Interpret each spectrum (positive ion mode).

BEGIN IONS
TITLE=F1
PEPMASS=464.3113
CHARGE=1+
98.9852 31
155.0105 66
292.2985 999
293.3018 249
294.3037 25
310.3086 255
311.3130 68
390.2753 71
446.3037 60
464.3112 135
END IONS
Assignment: Likely formula C23H46NO6P ([M+H]+, ion C23H47NO6P+). Class: Glycerophospholipids. Retention time: 7.3 min.
Ranked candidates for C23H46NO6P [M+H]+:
- 14% CCCCCC=CCC=CCCCCCCCCNCCOP(=O)(O)OCC(O)CO (in silico)
- 86% none of these
Fragment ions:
- 155.0105 C3H8O5P+
- 292.2985 C20H38N+
- 310.3086 C20H40NO+
- 390.2753 C20H41NO4P+ (C3H6O2 lost)
- 446.3037 C23H45NO5P+ (H2O lost)
- 464.3112 precursor

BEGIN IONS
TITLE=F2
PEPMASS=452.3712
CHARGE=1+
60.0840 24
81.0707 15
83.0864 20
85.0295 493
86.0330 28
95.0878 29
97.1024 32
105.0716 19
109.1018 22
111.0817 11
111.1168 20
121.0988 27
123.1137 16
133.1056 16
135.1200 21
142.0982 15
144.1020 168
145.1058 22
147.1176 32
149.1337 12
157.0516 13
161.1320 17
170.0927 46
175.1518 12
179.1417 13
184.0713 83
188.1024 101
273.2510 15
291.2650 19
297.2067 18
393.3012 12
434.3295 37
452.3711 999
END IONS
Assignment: [M+H]+ of CAR 20:2, C27H49NO4 (rule-based lipid annotation). The chain is known only by its carbons and double bonds. Retention time: 7.7 min.
Fragment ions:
- 83.0864 C6H11+
- 85.0295 C4H5O2+
- 97.1024 C7H13+
- 109.1018 C8H13+
- 111.1168 C8H15+
- 144.1020 C7H14NO2+
- 147.1176 C11H15+
- 452.3711 precursor

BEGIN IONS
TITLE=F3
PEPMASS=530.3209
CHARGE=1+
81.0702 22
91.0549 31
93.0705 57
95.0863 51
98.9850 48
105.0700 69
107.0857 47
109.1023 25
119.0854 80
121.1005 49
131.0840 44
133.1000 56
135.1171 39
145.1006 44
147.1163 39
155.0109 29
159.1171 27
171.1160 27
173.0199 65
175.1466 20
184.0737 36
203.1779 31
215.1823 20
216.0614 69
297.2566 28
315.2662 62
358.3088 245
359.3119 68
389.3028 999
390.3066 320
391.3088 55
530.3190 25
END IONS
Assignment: Fragments are those of a lysophosphatidylethanolamine. Mass fits LPE 22:4, C27H48NO7P, as [M+H]+. Retention time: 7.2 min.
Fragment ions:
- 93.0705 C7H9+
- 95.0863 C7H11+
- 98.9850 H4O4P+
- 105.0700 C8H9+
- 107.0857 C8H11+
- 119.0854 C9H11+
- 121.1005 C9H13+
- 133.1000 C10H13+
- 145.1006 C11H13+
- 173.0199 C3H10O6P+
- 315.2662 C22H35O+
- 358.3088 C24H40NO+
- 389.3028 C25H41O3+
- 530.3190 precursor

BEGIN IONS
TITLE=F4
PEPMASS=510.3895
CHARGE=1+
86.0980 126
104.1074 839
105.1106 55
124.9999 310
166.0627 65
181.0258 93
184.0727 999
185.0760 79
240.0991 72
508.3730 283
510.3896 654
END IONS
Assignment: [M+H]+ of LPC O-18:0, C26H56NO6P; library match, given at the level the spectrum supports. Class: ether lysophosphatidylcholine. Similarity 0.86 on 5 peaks. Retention time: 7.8 min.
Fragment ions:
- 104.1074 C5H14NO+
- 124.9999 C2H6O4P+
- 510.3896 precursor

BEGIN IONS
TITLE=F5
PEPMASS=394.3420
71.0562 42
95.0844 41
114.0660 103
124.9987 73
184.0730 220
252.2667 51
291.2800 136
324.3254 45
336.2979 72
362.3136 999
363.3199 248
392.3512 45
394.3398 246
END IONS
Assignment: No annotation. Retention time: 8.1 min.

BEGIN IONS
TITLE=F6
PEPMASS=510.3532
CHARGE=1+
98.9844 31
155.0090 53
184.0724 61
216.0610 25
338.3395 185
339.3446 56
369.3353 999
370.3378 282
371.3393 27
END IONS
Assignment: Composition C25H53NO7P+; not identified further. Class: Glycerophospholipids. Retention time: 8.2 min.
Fragment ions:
- 338.3395 C22H44NO+
- 369.3353 C23H45O3+

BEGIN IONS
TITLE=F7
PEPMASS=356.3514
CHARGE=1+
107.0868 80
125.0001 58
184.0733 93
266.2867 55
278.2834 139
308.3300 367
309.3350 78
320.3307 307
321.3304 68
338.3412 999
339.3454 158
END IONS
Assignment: Likely formula C22H45NO2 ([M+H]+, ion C22H46NO2+). Retention time: 7.9 min.
Fragment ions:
- 107.0868 C8H11+
- 278.2834 C19H36N+ (C3H10O2 lost)
- 308.3300 C21H42N+ (CH4O2 lost)
- 320.3307 C22H42N+ (2 H2O lost)
- 338.3412 C22H44NO+ (H2O lost)

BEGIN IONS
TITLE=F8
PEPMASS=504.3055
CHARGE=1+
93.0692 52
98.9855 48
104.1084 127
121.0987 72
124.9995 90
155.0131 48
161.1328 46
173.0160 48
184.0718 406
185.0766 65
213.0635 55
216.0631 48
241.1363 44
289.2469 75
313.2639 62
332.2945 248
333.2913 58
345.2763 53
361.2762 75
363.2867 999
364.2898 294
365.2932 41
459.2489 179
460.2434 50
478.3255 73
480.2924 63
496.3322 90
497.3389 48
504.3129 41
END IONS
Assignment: Composition C25H47NO7P+; not identified further. Class: Glycerophospholipids. Retention time: 7.0 min.
Fragment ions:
- 93.0692 C7H9+
- 124.9995 C2H6O4P+
- 161.1328 C12H17+
- 216.0631 C5H15NO6P+
- 332.2945 C22H38NO+
- 345.2763 C23H37O2+
- 361.2762 C23H37O3+
- 363.2867 C23H39O3+
- 459.2489 C23H40O7P+ (C2H7N lost)
- 460.2434 C22H39NO7P+ (C3H8 lost)
- 504.3129 precursor

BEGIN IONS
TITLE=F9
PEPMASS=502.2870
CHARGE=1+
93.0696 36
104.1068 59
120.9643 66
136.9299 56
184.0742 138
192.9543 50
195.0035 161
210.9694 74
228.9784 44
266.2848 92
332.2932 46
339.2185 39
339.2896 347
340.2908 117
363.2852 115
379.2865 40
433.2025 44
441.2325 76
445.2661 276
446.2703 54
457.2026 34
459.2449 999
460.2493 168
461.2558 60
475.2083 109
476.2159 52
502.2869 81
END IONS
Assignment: Level 3: C23H46NO7P | [M+Na]+ | LPE 18:1 or isomer. Belongs to lysophosphatidylethanolamine. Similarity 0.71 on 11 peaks. Retention time: 7.1 min.
Fragment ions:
- 93.0696 C7H9+
- 195.0035 C3H9NaO6P+
- 363.2852 C21H40NaO3+
- 459.2449 C21H41NaO7P+ (C2H5N lost)
- 502.2869 precursor

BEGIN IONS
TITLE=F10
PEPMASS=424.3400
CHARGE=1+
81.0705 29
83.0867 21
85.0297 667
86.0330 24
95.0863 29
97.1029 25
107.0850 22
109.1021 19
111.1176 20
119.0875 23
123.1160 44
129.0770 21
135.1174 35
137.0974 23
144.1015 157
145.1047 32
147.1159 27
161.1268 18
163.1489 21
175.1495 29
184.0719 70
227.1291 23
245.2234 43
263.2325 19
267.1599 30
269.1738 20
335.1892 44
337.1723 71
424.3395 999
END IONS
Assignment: Lipid CAR 18:2 (C25H46NO4, [M]+); chains and positions are not fixed. Retention time: 7.2 min.
Fragment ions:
- 81.0705 C6H9+
- 85.0297 C4H5O2+
- 95.0863 C7H11+
- 123.1160 C9H15+
- 135.1174 C10H15+
- 144.1015 C7H14NO2+
- 175.1495 C13H19+
- 267.1599 C15H23O4+
- 424.3395 precursor

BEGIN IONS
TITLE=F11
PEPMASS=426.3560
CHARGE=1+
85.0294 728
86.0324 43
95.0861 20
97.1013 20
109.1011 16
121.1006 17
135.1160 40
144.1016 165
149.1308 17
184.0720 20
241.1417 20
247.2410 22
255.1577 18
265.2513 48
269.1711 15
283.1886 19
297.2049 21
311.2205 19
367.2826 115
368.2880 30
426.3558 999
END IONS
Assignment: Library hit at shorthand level: CAR 18:1 | C25H47NO4 | [M+H]+. Class: acylcarnitine. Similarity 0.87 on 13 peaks. Retention time: 7.5 min.
Fragment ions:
- 85.0294 C4H5O2+
- 95.0861 C7H11+
- 109.1011 C8H13+
- 135.1160 C10H15+
- 144.1016 C7H14NO2+
- 241.1417 C13H21O4+
- 247.2410 C18H31+
- 255.1577 C14H23O4+
- 265.2513 C18H33O+
- 283.1886 C16H27O4+
- 311.2205 C18H31O4+
- 367.2826 C22H39O4+ (C3H9N lost)
- 426.3558 precursor

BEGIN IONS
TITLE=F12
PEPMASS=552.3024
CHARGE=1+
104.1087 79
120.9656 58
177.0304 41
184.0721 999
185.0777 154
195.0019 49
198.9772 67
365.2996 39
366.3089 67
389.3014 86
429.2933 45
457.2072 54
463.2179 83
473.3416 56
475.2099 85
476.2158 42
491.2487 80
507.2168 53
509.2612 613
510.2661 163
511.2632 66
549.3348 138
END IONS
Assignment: Composition C27H48NNaO7P+; not identified further. Class: Glycerophospholipids. Retention time: 7.3 min.
Fragment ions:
- 195.0019 C3H9NaO6P+
- 198.9772 C5H5NaO5P+
- 389.3014 C23H42NaO3+
- 509.2612 C25H43NaO7P+ (C2H5N lost)

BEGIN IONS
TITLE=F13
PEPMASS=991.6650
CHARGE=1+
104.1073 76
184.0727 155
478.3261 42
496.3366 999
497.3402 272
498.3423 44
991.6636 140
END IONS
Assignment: Composition C48H101N2O14P2+; not identified further. Class: Glycerophospholipids. Retention time: 7.0 min.
Fragment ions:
- 104.1073 C5H14NO+
- 991.6636 precursor

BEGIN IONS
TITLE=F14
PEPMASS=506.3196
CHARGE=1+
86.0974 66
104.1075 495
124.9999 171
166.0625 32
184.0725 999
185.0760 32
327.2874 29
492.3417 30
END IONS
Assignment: [M+H]+ of LPC 17:2, C25H48NO7P (rule-based lipid annotation). Retention time: 7.3 min.
Fragment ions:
- 86.0974 C5H12N+
- 104.1075 C5H14NO+
- 124.9999 C2H6O4P+

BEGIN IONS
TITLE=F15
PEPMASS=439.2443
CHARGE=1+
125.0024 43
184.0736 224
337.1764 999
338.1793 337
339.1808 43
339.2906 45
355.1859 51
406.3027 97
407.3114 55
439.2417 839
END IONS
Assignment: Likely formula C25H36O5 ([M+Na]+, ion C25H36NaO5+). Retention time: 7.5 min.
Fragment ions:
- 337.1764 C20H26NaO3+
- 355.1859 C20H28NaO4+ (C5H8O lost)
- 439.2417 precursor

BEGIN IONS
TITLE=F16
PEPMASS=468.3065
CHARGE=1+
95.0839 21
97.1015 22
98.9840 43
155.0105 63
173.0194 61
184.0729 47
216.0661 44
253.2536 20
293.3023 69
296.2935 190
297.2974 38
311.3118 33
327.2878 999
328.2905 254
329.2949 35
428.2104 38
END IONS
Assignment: [M+H]+ of LPE 17:0, C22H46NO7P (rule-based lipid annotation). Retention time: 7.3 min.
Fragment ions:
- 98.9840 H4O4P+
- 155.0105 C3H8O5P+
- 296.2935 C19H38NO+
- 327.2878 C20H39O3+

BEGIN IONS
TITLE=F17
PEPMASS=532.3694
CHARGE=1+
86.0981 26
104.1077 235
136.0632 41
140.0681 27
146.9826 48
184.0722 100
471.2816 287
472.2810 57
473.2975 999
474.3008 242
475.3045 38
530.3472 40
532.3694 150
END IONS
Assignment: C26H56NO6P, [M+Na]+: LPC O-18:0 or an isomer (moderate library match). The spectrum gives chain length, not branching or attachment site. Class: ether lysophosphatidylcholine. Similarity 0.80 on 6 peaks. Retention time: 7.8 min.
Fragment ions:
- 104.1077 C5H14NO+
- 146.9826 C2H5NaO4P+
- 473.2975 C23H47NaO6P+ (C3H9N lost)
- 532.3694 precursor

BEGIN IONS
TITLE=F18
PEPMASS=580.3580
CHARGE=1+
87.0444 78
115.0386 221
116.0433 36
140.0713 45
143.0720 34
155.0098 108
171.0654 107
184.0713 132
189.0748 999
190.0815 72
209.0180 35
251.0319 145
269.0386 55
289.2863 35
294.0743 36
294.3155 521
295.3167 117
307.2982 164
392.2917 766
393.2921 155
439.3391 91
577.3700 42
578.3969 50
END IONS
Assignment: Composition C28H55NO9P+; not identified further. Class: Glycerophospholipids. Retention time: 7.9 min.
Fragment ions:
- 87.0444 C4H7O2+
- 115.0386 C5H7O3+
- 140.0713 C7H10NO2+
- 155.0098 C3H8O5P+
- 171.0654 C8H11O4+
- 189.0748 C8H13O5+
- 251.0319 C8H12O7P+
- 294.3155 C20H40N+
- 307.2982 C21H39O+
- 392.2917 C20H43NO4P+
- 439.3391 C26H47O5+

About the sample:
Source given for the study: food metagenome
Mass spectrometer: maXis
Setting: food
Food type: Chicken_NS_as_to_part_roasted_broiled_or_baked_NS_as_to_skin_eaten
Material: broiler chicken
Extract: ethanol
Method: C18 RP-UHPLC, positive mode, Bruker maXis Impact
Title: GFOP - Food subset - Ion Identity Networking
